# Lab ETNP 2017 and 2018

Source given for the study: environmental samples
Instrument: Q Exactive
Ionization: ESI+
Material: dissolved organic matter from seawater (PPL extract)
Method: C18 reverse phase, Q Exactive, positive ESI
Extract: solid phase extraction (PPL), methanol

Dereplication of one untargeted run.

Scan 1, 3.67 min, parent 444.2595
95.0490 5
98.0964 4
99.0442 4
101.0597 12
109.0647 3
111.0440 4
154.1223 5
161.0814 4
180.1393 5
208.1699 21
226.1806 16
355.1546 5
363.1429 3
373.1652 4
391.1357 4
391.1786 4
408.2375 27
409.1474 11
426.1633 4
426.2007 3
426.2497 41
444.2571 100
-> Ion formula probably C22H38NO8+. Estimated probability 0.67.
Assigned peaks: m/z 444.2571 precursor | m/z 426.2497 C22H36NO7+ loss of H2O | m/z 408.2375 C22H34NO6+ loss of 2 H2O | m/z 226.1806 C13H24NO2+ | m/z 208.1699 C13H22NO+ | m/z 161.0814 C7H13O4+ | m/z 154.1223 C9H16NO+ | m/z 111.0440 C6H7O2+ | m/z 109.0647 C7H9O+ | m/z 101.0597 C5H9O2+ | m/z 99.0442 C5H7O2+ | m/z 98.0964 C6H12N+ | m/z 95.0490 C6H7O+

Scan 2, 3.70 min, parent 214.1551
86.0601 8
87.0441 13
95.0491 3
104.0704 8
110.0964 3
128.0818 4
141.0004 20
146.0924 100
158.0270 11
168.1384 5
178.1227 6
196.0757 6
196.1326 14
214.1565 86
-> C10H20N3O2+; most likely C10H19N3O2 as [M+H]+. No structure assigned. Estimated probability 0.93.
Possible structures for C10H19N3O2 [M+H]+ (probability): CC(C)=CCNC(N)=NCCCC(=O)O 21% | N-(3-carboxypropyl)-N-(3-methyl-2-butenyl) guanidine, CC(C)=CCN(CCCC(=O)O)C(=N)N 10% | CC(C)=CCOC(=O)CCCN=C(N)N (in silico) 6% | none of these 63%
Assigned peaks: m/z 214.1565 precursor | m/z 146.0924 C5H12N3O2+ loss of C5H8 | m/z 104.0704 C4H10NO2+ | m/z 87.0441 C4H7O2+ | m/z 86.0601 C4H8NO+

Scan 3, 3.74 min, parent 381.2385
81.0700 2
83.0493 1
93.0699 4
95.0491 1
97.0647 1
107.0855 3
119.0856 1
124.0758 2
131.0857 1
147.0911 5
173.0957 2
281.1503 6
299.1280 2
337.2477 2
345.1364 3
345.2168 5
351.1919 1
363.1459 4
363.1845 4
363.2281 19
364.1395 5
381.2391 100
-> Ion formula probably C20H33N2O5+. Estimated probability 0.87.
Assigned peaks: m/z 381.2391 precursor | m/z 363.2281 C20H31N2O4+ loss of H2O | m/z 351.1919 C18H27N2O5+ loss of C2H6 | m/z 345.2168 C20H29N2O3+ loss of 2 H2O | m/z 337.2477 C19H33N2O3+ loss of CO2 | m/z 281.1503 C14H21N2O4+ | m/z 173.0957 C12H13O+ | m/z 147.0911 C9H11N2+ | m/z 131.0857 C10H11+ | m/z 124.0758 C7H10NO+ | m/z 119.0856 C9H11+ | m/z 107.0855 C8H11+ | m/z 97.0647 C6H9O+ | m/z 95.0491 C6H7O+ | m/z 93.0699 C7H9+ | m/z 83.0493 C5H7O+ | m/z 81.0700 C6H9+

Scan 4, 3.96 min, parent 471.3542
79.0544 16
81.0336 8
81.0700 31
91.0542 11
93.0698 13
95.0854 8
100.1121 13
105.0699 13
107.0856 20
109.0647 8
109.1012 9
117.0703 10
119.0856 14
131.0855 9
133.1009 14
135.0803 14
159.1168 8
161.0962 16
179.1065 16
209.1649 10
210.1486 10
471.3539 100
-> Ion formula probably C24H47N4O5+. Estimated probability 0.56.
Assigned peaks: m/z 471.3539 precursor | m/z 210.1486 C12H20NO2+ | m/z 209.1649 C12H21N2O+ | m/z 179.1065 C11H15O2+ | m/z 161.0962 C11H13O+ | m/z 159.1168 C12H15+ | m/z 135.0803 C9H11O+ | m/z 131.0855 C10H11+ | m/z 119.0856 C9H11+ | m/z 117.0703 C9H9+ | m/z 109.1012 C8H13+ | m/z 109.0647 C7H9O+ | m/z 107.0856 C8H11+ | m/z 105.0699 C8H9+ | m/z 100.1121 C6H14N+ | m/z 95.0854 C7H11+ | m/z 93.0698 C7H9+ | m/z 91.0542 C7H7+ | m/z 81.0700 C6H9+ | m/z 81.0336 C5H5O+ | m/z 79.0544 C6H7+

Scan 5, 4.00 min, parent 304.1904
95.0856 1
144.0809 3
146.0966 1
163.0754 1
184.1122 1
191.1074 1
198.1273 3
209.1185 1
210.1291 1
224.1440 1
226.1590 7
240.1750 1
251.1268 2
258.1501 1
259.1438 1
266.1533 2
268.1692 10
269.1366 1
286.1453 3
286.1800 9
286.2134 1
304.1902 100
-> Ion formula C18H26NO3+; adduct and structure open. Estimated probability 0.99.
Assigned peaks: m/z 304.1902 precursor | m/z 286.1800 C18H24NO2+ loss of H2O | m/z 268.1692 C18H22NO+ loss of 2 H2O | m/z 240.1750 C17H22N+ loss of CH2O2 + H2O | m/z 226.1590 C16H20N+ loss of C2H6O3 | m/z 224.1440 C16H18N+ loss of C2H8O3 | m/z 198.1273 C14H16N+ | m/z 191.1074 C12H15O2+ | m/z 184.1122 C13H14N+ | m/z 163.0754 C10H11O2+ | m/z 146.0966 C10H12N+ | m/z 144.0809 C10H10N+ | m/z 95.0856 C7H11+

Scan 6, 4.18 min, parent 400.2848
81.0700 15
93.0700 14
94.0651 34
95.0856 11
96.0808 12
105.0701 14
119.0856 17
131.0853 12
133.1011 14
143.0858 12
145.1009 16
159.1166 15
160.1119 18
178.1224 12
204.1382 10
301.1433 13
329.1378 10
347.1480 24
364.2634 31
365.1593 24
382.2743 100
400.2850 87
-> C25H38NO3+; most likely C25H37NO3 as [M+H]+. No structure assigned. Estimated probability 0.85.
Assigned peaks: m/z 400.2850 precursor | m/z 382.2743 C25H36NO2+ loss of H2O | m/z 364.2634 C25H34NO+ loss of 2 H2O | m/z 204.1382 C13H18NO+ | m/z 178.1224 C11H16NO+ | m/z 160.1119 C11H14N+ | m/z 159.1166 C12H15+ | m/z 143.0858 C11H11+ | m/z 131.0853 C10H11+ | m/z 119.0856 C9H11+ | m/z 105.0701 C8H9+ | m/z 96.0808 C6H10N+ | m/z 95.0856 C7H11+ | m/z 94.0651 C6H8N+ | m/z 93.0700 C7H9+ | m/z 81.0700 C6H9+

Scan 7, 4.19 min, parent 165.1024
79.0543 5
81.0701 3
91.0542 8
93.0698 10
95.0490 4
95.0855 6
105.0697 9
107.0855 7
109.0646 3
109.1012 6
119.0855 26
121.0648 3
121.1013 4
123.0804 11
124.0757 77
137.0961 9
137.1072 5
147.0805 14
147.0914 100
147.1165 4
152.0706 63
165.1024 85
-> Ion formula C9H13N2O+; adduct and structure open. Likely class: Pyridines and derivatives. Estimated probability 1.00.
Assigned peaks: m/z 165.1024 precursor | m/z 147.0914 C9H11N2+ loss of H2O | m/z 137.1072 C8H13N2+ loss of CO | m/z 124.0757 C7H10NO+ loss of C2H3N | m/z 123.0804 C8H11O+ loss of CH2N2 | m/z 109.1012 C8H13+ loss of CN2O | m/z 107.0855 C8H11+ loss of CH2N2O | m/z 105.0697 C8H9+ loss of CH4N2O | m/z 95.0855 C7H11+ loss of C2H2N2O | m/z 95.0490 C6H7O+ loss of C3H6N2 | m/z 93.0698 C7H9+ loss of C2H4N2O | m/z 91.0542 C7H7+ loss of C2H6N2O | m/z 79.0543 C6H7+ loss of C3H6N2O

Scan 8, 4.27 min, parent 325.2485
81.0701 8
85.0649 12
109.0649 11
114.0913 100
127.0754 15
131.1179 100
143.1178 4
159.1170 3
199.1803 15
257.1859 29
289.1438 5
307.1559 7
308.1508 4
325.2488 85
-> Ion formula C18H33N2O3+; adduct and structure open. Estimated probability 1.00.
Assigned peaks: m/z 325.2488 precursor | m/z 257.1859 C13H25N2O3+ loss of C5H8 | m/z 199.1803 C11H23N2O+ | m/z 143.1178 C7H15N2O+ | m/z 131.1179 C6H15N2O+ | m/z 127.0754 C7H11O2+ | m/z 114.0913 C6H12NO+ | m/z 109.0649 C7H9O+ | m/z 85.0649 C5H9O+ | m/z 81.0701 C6H9+

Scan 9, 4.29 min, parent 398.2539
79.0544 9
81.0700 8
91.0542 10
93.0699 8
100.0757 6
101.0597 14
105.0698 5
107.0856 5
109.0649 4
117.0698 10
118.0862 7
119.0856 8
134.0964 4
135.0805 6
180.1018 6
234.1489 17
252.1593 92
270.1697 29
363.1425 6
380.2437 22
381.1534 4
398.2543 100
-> Ion formula probably C21H36NO6+. Estimated probability 0.79.
Assigned peaks: m/z 398.2543 precursor | m/z 380.2437 C21H34NO5+ loss of H2O | m/z 270.1697 C14H24NO4+ | m/z 252.1593 C14H22NO3+ | m/z 234.1489 C14H20NO2+ | m/z 180.1018 C10H14NO2+ | m/z 135.0805 C9H11O+ | m/z 134.0964 C9H12N+ | m/z 119.0856 C9H11+ | m/z 118.0862 C5H12NO2+ | m/z 117.0698 C9H9+ | m/z 109.0649 C7H9O+ | m/z 107.0856 C8H11+ | m/z 105.0698 C8H9+ | m/z 101.0597 C5H9O2+ | m/z 100.0757 C5H10NO+ | m/z 93.0699 C7H9+ | m/z 91.0542 C7H7+ | m/z 81.0700 C6H9+ | m/z 79.0544 C6H7+

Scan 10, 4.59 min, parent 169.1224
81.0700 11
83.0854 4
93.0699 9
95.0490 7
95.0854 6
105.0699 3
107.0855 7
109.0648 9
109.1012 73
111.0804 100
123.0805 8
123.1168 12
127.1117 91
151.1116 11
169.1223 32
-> Ion formula C10H17O2+; adduct and structure open. Estimated probability 1.00.
Assigned peaks: m/z 169.1223 precursor | m/z 151.1116 C10H15O+ loss of H2O | m/z 127.1117 C8H15O+ loss of C2H2O | m/z 123.1168 C9H15+ loss of CH2O2 | m/z 123.0805 C8H11O+ loss of C2H6O | m/z 111.0804 C7H11O+ loss of C3H6O | m/z 109.1012 C8H13+ loss of C2H4O2 | m/z 109.0648 C7H9O+ loss of C3H8O | m/z 107.0855 C8H11+ loss of C2H6O2 | m/z 95.0854 C7H11+ loss of C3H6O2 | m/z 95.0490 C6H7O+ loss of C4H10O | m/z 93.0699 C7H9+ loss of C3H8O2 | m/z 83.0854 C6H11+ loss of C4H6O2 | m/z 81.0700 C6H9+ loss of C4H8O2

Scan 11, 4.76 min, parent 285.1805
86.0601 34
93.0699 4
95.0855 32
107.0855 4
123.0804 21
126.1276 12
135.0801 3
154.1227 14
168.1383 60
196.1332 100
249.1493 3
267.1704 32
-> C14H25N2O4+; most likely C14H24N2O4 as [M+H]+. No structure assigned. Likely class: Carboxylic acids and derivatives. Estimated probability 0.75.
Assigned peaks: m/z 267.1704 C14H23N2O3+ loss of H2O | m/z 196.1332 C11H18NO2+ loss of C3H7NO2 | m/z 168.1383 C10H18NO+ | m/z 154.1227 C9H16NO+ | m/z 126.1276 C8H16N+ | m/z 123.0804 C8H11O+ | m/z 95.0855 C7H11+ | m/z 93.0699 C7H9+ | m/z 86.0601 C4H8NO+

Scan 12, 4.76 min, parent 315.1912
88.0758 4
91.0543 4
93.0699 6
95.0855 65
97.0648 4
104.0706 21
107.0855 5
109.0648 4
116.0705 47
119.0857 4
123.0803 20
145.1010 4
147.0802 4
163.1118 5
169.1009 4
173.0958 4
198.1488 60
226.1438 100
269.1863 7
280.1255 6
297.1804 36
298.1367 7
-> C15H27N2O5+; most likely C15H26N2O5 as [M+H]+. No structure assigned. Likely class: Carboxylic acids and derivatives. Estimated probability 0.85.
Assigned peaks: m/z 297.1804 C15H25N2O4+ loss of H2O | m/z 269.1863 C14H25N2O3+ loss of CH2O2 | m/z 226.1438 C12H20NO3+ loss of C3H7NO2 | m/z 198.1488 C11H20NO2+ | m/z 169.1009 C13H13+ | m/z 163.1118 C11H15O+ | m/z 147.0802 C10H11O+ | m/z 123.0803 C8H11O+ | m/z 116.0705 C5H10NO2+ | m/z 109.0648 C7H9O+ | m/z 107.0855 C8H11+ | m/z 104.0706 C4H10NO2+ | m/z 97.0648 C6H9O+ | m/z 95.0855 C7H11+ | m/z 93.0699 C7H9+

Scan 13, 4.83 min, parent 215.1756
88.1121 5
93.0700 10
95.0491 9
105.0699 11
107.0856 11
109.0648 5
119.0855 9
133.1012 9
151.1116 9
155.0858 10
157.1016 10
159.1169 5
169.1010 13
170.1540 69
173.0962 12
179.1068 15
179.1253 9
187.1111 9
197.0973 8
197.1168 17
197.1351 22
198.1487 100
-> C11H23N2O2+; most likely C11H22N2O2 as [M+H]+. No structure assigned. Estimated probability 0.95.
Possible structures for C11H22N2O2 [M+H]+ (probability): N'-pentylhexanediamide, CCCCCNC(=O)CCCCC(N)=O 21% | N'-(3-methylbutyl)hexanediamide, CC(C)CCNC(=O)CCCCC(N)=O 3% | none of these 76%
Assigned peaks: m/z 198.1487 C11H20NO2+ loss of NH3 | m/z 170.1540 C10H20NO+ loss of CH3NO | m/z 151.1116 C10H15O+ loss of CH8N2O | m/z 119.0855 C9H11+ loss of C2H12N2O2 | m/z 109.0648 C7H9O+ | m/z 107.0856 C8H11+ | m/z 105.0699 C8H9+ | m/z 95.0491 C6H7O+ | m/z 93.0700 C7H9+ | m/z 88.1121 C5H14N+

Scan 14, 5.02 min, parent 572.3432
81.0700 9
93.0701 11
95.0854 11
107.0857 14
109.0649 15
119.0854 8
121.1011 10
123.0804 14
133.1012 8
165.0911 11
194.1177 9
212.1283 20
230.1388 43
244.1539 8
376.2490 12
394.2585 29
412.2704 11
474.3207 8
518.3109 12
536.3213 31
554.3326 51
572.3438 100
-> Ion formula C29H50NO10+; adduct and structure open. Estimated probability 0.94.
Assigned peaks: m/z 572.3438 precursor | m/z 554.3326 C29H48NO9+ loss of H2O | m/z 536.3213 C29H46NO8+ loss of 2 H2O | m/z 518.3109 C29H44NO7+ loss of 3 H2O | m/z 474.3207 C28H44NO5+ loss of CH6O5 | m/z 412.2704 C22H38NO6+ | m/z 394.2585 C22H36NO5+ | m/z 376.2490 C22H34NO4+ | m/z 244.1539 C12H22NO4+ | m/z 230.1388 C11H20NO4+ | m/z 212.1283 C11H18NO3+ | m/z 194.1177 C11H16NO2+ | m/z 165.0911 C10H13O2+ | m/z 123.0804 C8H11O+ | m/z 119.0854 C9H11+ | m/z 109.0649 C7H9O+ | m/z 107.0857 C8H11+ | m/z 95.0854 C7H11+ | m/z 93.0701 C7H9+ | m/z 81.0700 C6H9+

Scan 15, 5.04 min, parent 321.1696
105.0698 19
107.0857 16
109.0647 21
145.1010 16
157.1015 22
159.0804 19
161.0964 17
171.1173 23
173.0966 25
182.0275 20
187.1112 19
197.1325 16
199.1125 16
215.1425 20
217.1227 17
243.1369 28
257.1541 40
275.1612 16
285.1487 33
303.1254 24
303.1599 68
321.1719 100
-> No confident match or formula.

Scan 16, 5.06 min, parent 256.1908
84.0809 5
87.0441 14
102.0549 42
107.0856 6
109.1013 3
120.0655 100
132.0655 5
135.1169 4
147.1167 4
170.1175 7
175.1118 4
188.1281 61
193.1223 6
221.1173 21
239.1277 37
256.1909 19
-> Ion formula C14H26NO3+; adduct and structure open. Estimated probability 0.99.
Assigned peaks: m/z 256.1909 precursor | m/z 193.1223 C12H17O2+ loss of C2H9NO | m/z 188.1281 C9H18NO3+ loss of C5H8 | m/z 170.1175 C9H16NO2+ loss of C5H10O | m/z 135.1169 C10H15+ | m/z 132.0655 C5H10NO3+ | m/z 120.0655 C4H10NO3+ | m/z 107.0856 C8H11+ | m/z 102.0549 C4H8NO2+ | m/z 87.0441 C4H7O2+ | m/z 84.0809 C5H10N+

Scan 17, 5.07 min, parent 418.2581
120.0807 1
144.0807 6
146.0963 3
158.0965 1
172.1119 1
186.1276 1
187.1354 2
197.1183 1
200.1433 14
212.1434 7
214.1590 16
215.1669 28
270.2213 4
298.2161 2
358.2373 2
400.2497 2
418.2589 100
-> C24H36NO5+; most likely C24H35NO5 as [M+H]+. No structure assigned. Estimated probability 0.78.
Assigned peaks: m/z 418.2589 precursor | m/z 358.2373 C22H32NO3+ loss of C2H4O2 | m/z 298.2161 C20H28NO+ | m/z 270.2213 C19H28N+ | m/z 215.1669 C15H21N+• | m/z 214.1590 C15H20N+ | m/z 212.1434 C15H18N+ | m/z 200.1433 C14H18N+ | m/z 186.1276 C13H16N+ | m/z 158.0965 C11H12N+ | m/z 146.0963 C10H12N+ | m/z 144.0807 C10H10N+

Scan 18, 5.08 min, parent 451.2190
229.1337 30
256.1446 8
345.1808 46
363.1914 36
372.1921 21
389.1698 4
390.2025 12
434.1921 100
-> Ion formula probably C21H31N4O7+. Estimated probability 0.55.
Assigned peaks: m/z 434.1921 C21H28N3O7+ loss of NH3 | m/z 390.2025 C20H28N3O5+ loss of CH3NO2 | m/z 372.1921 C20H26N3O4+ loss of CH5NO3 | m/z 363.1914 C19H27N2O5+ loss of C2H4N2O2 | m/z 345.1808 C19H25N2O4+ | m/z 256.1446 C15H18N3O+ | m/z 229.1337 C14H17N2O+

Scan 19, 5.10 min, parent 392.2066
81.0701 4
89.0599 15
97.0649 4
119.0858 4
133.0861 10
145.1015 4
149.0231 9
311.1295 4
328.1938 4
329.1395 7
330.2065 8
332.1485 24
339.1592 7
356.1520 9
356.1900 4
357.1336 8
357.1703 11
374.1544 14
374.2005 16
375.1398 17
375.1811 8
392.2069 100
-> Ion formula C21H30NO6+; adduct and structure open. Estimated probability 0.90.
Assigned peaks: m/z 392.2069 precursor | m/z 375.1811 C21H27O6+ loss of NH3 | m/z 357.1703 C21H25O5+ loss of H2O + NH3 | m/z 339.1592 C21H23O4+ loss of 2 H2O + NH3 | m/z 332.1485 C18H22NO5+ loss of C3H8O | m/z 330.2065 C20H28NO3+ loss of CH2O3 | m/z 149.0231 C8H5O3+ | m/z 119.0858 C9H11+ | m/z 97.0649 C6H9O+ | m/z 81.0701 C6H9+

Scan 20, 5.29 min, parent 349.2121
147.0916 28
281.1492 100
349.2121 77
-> Ion formula probably C19H29N2O4+. Estimated probability 0.58.
Assigned peaks: m/z 349.2121 precursor | m/z 281.1492 C14H21N2O4+ loss of C5H8 | m/z 147.0916 C9H11N2+
